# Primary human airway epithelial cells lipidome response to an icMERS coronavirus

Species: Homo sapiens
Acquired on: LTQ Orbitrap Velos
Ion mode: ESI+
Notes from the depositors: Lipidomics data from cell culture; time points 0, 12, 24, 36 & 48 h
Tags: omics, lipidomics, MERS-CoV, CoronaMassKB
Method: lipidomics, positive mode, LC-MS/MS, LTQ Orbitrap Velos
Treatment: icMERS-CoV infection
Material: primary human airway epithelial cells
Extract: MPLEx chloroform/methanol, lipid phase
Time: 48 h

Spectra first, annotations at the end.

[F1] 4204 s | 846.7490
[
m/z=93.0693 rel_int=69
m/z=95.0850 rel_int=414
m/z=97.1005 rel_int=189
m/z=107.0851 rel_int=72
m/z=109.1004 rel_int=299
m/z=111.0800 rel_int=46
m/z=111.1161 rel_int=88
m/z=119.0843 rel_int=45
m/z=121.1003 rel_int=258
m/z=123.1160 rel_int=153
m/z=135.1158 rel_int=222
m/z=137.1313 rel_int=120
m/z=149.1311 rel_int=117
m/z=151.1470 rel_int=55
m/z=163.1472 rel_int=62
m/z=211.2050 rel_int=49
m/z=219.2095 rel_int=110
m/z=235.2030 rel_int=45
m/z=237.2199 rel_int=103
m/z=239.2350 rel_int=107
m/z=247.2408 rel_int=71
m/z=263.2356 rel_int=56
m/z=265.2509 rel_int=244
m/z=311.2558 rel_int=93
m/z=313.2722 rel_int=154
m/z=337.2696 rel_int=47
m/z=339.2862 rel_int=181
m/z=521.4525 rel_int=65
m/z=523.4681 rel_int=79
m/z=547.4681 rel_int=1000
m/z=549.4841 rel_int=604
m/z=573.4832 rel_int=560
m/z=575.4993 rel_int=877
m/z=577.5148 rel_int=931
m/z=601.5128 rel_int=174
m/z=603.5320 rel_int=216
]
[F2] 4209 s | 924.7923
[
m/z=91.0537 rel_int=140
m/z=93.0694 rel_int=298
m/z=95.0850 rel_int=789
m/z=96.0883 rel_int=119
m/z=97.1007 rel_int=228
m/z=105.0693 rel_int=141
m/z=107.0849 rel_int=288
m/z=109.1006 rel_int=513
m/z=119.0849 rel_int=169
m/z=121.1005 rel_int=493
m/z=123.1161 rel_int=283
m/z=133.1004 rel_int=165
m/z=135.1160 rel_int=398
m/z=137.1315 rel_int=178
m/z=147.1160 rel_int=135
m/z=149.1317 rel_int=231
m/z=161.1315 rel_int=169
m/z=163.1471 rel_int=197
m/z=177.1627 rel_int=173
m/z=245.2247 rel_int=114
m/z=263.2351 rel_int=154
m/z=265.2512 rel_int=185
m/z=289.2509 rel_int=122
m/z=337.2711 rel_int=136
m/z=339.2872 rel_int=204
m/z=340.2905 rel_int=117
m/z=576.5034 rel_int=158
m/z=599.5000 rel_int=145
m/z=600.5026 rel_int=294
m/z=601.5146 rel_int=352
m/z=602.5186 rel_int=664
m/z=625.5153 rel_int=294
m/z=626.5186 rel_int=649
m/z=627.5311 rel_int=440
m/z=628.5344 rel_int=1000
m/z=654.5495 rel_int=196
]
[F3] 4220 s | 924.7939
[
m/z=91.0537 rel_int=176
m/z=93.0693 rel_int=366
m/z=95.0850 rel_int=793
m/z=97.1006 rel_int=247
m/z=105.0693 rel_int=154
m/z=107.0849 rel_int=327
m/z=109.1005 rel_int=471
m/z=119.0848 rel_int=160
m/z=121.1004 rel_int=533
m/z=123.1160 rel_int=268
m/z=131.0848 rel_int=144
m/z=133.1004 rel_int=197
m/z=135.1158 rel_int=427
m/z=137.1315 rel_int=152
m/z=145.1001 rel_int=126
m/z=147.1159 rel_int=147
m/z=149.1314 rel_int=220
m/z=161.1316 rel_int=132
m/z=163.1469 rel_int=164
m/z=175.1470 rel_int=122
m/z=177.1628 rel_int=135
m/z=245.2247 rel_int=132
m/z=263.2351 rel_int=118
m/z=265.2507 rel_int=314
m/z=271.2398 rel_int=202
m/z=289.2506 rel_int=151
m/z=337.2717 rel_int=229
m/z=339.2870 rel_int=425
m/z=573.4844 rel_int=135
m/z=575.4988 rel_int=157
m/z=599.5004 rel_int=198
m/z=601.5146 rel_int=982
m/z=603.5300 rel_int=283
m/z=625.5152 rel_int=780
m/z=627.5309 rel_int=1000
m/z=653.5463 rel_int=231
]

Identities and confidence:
F1 (846.7490): [M+NH4]+ of TG 50:3, C53H96O6 (rule-based lipid annotation). Sum composition; the individual chains are not resolved.
Peak formulas, by exact mass: 93.0693 C7H9+; 95.0850 C7H11+; 97.1005 C7H13+; 107.0851 C8H11+; 109.1004 C8H13+; 111.0800 C7H11O+; 111.1161 C8H15+; 119.0843 C9H11+; 121.1003 C9H13+; 123.1160 C9H15+; 135.1158 C10H15+; 137.1313 C10H17+; 149.1311 C11H17+; 151.1470 C11H19+; 163.1472 C12H19+; 211.2050 C14H27O+; 219.2095 C16H27+; 235.2030 C16H27O+; 237.2199 C16H29O+; 239.2350 C16H31O+; 247.2408 C18H31+; 263.2356 C18H31O+; 265.2509 C18H33O+; 311.2558 C19H35O3+; 313.2722 C19H37O3+; 339.2862 C21H39O3+; 521.4525 C33H61O4+; 523.4681 C33H63O4+; 547.4681 C35H63O4+; 549.4841 C35H65O4+; 573.4832 C37H65O4+; 575.4993 C37H67O4+; 577.5148 C37H69O4+; 601.5128 C39H69O4+; 603.5320 C39H71O4+
F2 (924.7923): triacylglycerol; TG 56:6; C59H102O6; [M+NH4]+.
Peak formulas, by exact mass: 91.0537 C7H7+; 93.0694 C7H9+; 95.0850 C7H11+; 97.1007 C7H13+; 105.0693 C8H9+; 107.0849 C8H11+; 109.1006 C8H13+; 119.0849 C9H11+; 121.1005 C9H13+; 123.1161 C9H15+; 133.1004 C10H13+; 135.1160 C10H15+; 137.1315 C10H17+; 147.1160 C11H15+; 149.1317 C11H17+; 161.1315 C12H17+; 163.1471 C12H19+; 177.1627 C13H21+; 245.2247 C18H29+; 263.2351 C18H31O+; 265.2512 C18H33O+; 289.2509 C20H33O+; 337.2711 C21H37O3+; 339.2872 C21H39O3+; 599.5000 C39H67O4+; 601.5146 C39H69O4+; 625.5153 C41H69O4+; 627.5311 C41H71O4+
F3 (924.7939): [M+NH4]+ of TG 56:6, C59H102O6 (rule-based lipid annotation).
Peak formulas, by exact mass: 91.0537 C7H7+; 93.0693 C7H9+; 95.0850 C7H11+; 97.1006 C7H13+; 105.0693 C8H9+; 107.0849 C8H11+; 109.1005 C8H13+; 119.0848 C9H11+; 121.1004 C9H13+; 123.1160 C9H15+; 131.0848 C10H11+; 133.1004 C10H13+; 135.1158 C10H15+; 137.1315 C10H17+; 145.1001 C11H13+; 147.1159 C11H15+; 149.1314 C11H17+; 161.1316 C12H17+; 163.1469 C12H19+; 175.1470 C13H19+; 177.1628 C13H21+; 245.2247 C18H29+; 263.2351 C18H31O+; 265.2507 C18H33O+; 271.2398 C20H31+; 289.2506 C20H33O+; 337.2717 C21H37O3+; 339.2870 C21H39O3+; 573.4844 C37H65O4+; 575.4988 C37H67O4+; 599.5004 C39H67O4+; 601.5146 C39H69O4+; 603.5300 C39H71O4+; 625.5152 C41H69O4+; 627.5309 C41H71O4+; 653.5463 C43H73O4+
